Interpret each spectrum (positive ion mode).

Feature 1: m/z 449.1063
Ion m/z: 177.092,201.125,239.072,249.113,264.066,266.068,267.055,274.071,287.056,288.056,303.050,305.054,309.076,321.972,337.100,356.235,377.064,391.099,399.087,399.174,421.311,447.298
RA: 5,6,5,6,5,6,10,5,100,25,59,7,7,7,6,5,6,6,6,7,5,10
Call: The ion is C21H21O11+. Class: Flavonoids. Confidence 0.99. Retention time: 3.5 min.
Annotated peaks: 177.092 C11H13O2+; 249.113 C14H17O4+; 287.056 C15H11O6+; 303.050 C15H11O7+; 309.076 C18H13O5+; 377.064 C21H13O7+ (loss of H8O4)

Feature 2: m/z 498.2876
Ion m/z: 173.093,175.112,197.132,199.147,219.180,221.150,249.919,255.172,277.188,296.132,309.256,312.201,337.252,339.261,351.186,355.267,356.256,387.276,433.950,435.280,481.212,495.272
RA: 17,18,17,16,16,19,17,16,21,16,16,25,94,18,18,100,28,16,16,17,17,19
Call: The ion is C26H44NO6S+. Class: Steroids and steroid derivatives. Confidence 0.92. Retention time: 4.5 min.
Annotated peaks: 175.112 C12H15O+; 197.132 C15H17+; 296.132 C15H22NO3S+; 309.256 C23H33+; 337.252 C24H33O+; 351.186 C19H29NO3S+•; 355.267 C21H39O2S+; 387.276 C24H37NO3+•; 435.280 C25H41NO3S+•

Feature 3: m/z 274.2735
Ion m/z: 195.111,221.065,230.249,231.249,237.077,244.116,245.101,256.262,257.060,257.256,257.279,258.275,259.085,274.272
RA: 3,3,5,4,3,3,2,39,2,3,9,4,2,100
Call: The ion is C16H36NO2+. Confidence 0.92. Retention time: 5.3 min.
Annotated peaks: 256.262 C16H34NO+ (loss of H2O); 274.272 C16H36NO2+ precursor

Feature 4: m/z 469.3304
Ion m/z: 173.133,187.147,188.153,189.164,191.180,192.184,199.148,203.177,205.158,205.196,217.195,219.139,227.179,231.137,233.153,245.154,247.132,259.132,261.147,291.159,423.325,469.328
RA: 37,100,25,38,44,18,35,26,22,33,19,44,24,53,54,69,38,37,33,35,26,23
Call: The ion is C30H45O4+. Class: Prenol lipids. Confidence 1.00. Retention time: 5.6 min.
Annotated peaks: 173.133 C13H17+; 187.147 C14H19+; 189.164 C14H21+; 191.180 C14H23+; 199.148 C15H19+; 205.158 C14H21O+; 217.195 C16H25+; 227.179 C17H23+; 231.137 C15H19O2+; 233.153 C15H21O2+; 245.154 C16H21O2+; 247.132 C15H19O3+; 259.132 C16H19O3+; 261.147 C16H21O3+; 291.159 C17H23O4+; 423.325 C29H43O2+ (loss of CH2O2); 469.328 C30H45O4+ precursor

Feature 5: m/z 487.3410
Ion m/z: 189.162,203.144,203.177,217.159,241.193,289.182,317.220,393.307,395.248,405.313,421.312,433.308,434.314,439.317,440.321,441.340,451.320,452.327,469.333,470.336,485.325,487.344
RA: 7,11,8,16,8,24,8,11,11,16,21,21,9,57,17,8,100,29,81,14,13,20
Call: The ion is C30H47O5+. Confidence 1.00. Retention time: 6.1 min.
Annotated peaks: 217.159 C15H21O+; 405.313 C29H41O+ (loss of CH6O4); 433.308 C30H41O2+ (loss of 3 H2O); 451.320 C30H43O3+ (loss of 2 H2O); 452.327 C30H44O3+•; 469.333 C30H45O4+ (loss of H2O); 487.344 C30H47O5+ precursor

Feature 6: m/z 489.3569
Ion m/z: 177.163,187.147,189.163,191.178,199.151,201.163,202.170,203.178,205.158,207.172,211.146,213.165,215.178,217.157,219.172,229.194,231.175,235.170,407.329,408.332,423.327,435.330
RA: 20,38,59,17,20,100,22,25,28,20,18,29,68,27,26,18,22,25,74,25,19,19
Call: The ion is C30H49O5+. Class: Prenol lipids. Confidence 0.99. Retention time: 6.1 min.
Annotated peaks: 177.163 C13H21+; 187.147 C14H19+; 189.163 C14H21+; 191.178 C14H23+; 201.163 C15H21+; 205.158 C14H21O+; 215.178 C16H23+; 231.175 C16H23O+; 407.329 C29H43O+ (loss of CH6O4)
Possible structures for C30H48O5 [M+H]+ (probability): euscaphic acid, CC1CCC2(C(=O)O)CCC3(C)C(=CCC4C5(C)CC(O)C(O)C(C)(C)C5CCC43C)C2C1(C)O (0.09); 21beta-Hydroxyhederagenin, CC1(C)CC2C3=CCC4C5(C)CCC(O)C(C)(CO)C5CCC4(C)C3(C)CCC2(C(=O)O)CC1O (0.03); something else (0.88)

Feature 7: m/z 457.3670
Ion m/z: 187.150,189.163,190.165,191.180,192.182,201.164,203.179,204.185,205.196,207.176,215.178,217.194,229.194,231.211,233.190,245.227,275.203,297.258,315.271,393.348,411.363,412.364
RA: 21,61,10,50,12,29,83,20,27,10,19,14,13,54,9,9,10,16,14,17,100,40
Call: The ion is C30H49O3+. Confidence 1.00. Retention time: 6.3 min.
Annotated peaks: 189.163 C14H21+; 191.180 C14H23+; 201.164 C15H21+; 203.179 C15H23+; 205.196 C15H25+; 217.194 C16H25+; 229.194 C17H25+; 231.211 C17H27+; 233.190 C16H25O+; 245.227 C18H29+; 297.258 C22H33+; 411.363 C29H47O+ (loss of CH2O2)

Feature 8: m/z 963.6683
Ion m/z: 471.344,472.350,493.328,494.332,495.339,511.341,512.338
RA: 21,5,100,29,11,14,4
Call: The ion is C60H92NaO8+. Class: Prenol lipids. Confidence 0.98. Retention time: 6.7 min.
Annotated peaks: 493.328 C30H46NaO4+

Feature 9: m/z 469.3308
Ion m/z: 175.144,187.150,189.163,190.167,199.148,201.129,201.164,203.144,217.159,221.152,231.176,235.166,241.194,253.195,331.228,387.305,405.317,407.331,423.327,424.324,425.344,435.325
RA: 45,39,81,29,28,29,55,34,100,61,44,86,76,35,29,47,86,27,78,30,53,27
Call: The ion is C30H45O4+. Confidence 0.99. Retention time: 6.8 min.
Annotated peaks: 189.163 C14H21+; 199.148 C15H19+; 201.164 C15H21+; 217.159 C15H21O+; 221.152 C14H21O2+; 241.194 C18H25+; 253.195 C19H25+; 387.305 C29H39+ (loss of CH6O4); 405.317 C29H41O+ (loss of CH2O2 + H2O); 407.331 C29H43O+ (loss of CH2O3); 423.327 C29H43O2+ (loss of CH2O2)

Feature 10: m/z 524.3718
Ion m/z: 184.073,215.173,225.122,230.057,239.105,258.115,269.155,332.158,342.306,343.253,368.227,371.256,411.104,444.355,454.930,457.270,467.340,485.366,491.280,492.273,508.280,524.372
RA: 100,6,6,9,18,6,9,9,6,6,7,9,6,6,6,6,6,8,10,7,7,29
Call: The ion is C26H55NO7P+. Class: Glycerophospholipids. Confidence 0.91. Retention time: 7.1 min.
Annotated peaks: 184.073 C5H15NO4P+; 230.057 C9H13NO4P+; 371.256 C17H40O6P+; 524.372 C26H55NO7P+ precursor

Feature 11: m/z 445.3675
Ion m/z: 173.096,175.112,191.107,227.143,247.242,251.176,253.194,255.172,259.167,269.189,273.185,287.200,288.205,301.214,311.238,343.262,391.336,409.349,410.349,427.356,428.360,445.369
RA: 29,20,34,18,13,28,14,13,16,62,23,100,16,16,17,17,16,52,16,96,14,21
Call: Likely formula C29H48O3 ([M+H]+, ion C29H49O3+). Class: Steroids and steroid derivatives. Confidence 0.93. Retention time: 7.2 min.
Annotated peaks: 173.096 C12H13O+; 175.112 C12H15O+; 191.107 C12H15O2+; 227.143 C16H19O+; 247.242 C18H31+; 273.185 C18H25O2+; 287.200 C19H27O2+; 343.262 C23H35O2+; 391.336 C29H43+ (loss of 3 H2O); 427.356 C29H47O2+ (loss of H2O); 445.369 C29H49O3+ precursor

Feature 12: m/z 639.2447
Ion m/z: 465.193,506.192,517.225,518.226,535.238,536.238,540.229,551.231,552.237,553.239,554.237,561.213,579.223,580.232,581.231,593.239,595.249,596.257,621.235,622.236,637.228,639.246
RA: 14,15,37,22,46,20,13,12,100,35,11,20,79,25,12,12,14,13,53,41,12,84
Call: Likely formula C35H34N4O8 ([M+H]+, ion C35H35N4O8+). Class: Tetrapyrroles and derivatives. Confidence 0.93. Retention time: 7.3 min.
Annotated peaks: 506.192 C27H28N3O7+; 518.226 C29H32N3O6+; 551.231 C32H31N4O5+ (loss of C3H4O3); 552.237 C34H34NO6+ (loss of CHN3O2); 561.213 C33H29N4O5+ (loss of C2H6O3); 579.223 C33H31N4O6+ (loss of C2H4O2); 593.239 C34H33N4O6+ (loss of CH2O2); 621.235 C35H33N4O7+ (loss of H2O); 639.246 C35H35N4O8+ precursor

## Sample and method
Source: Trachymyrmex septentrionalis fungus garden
Acquired on: maXis
Material: fungus garden
Extract: dichloromethane/methanol
Method: C18 reversed phase, ESI, maXis Q-TOF
Data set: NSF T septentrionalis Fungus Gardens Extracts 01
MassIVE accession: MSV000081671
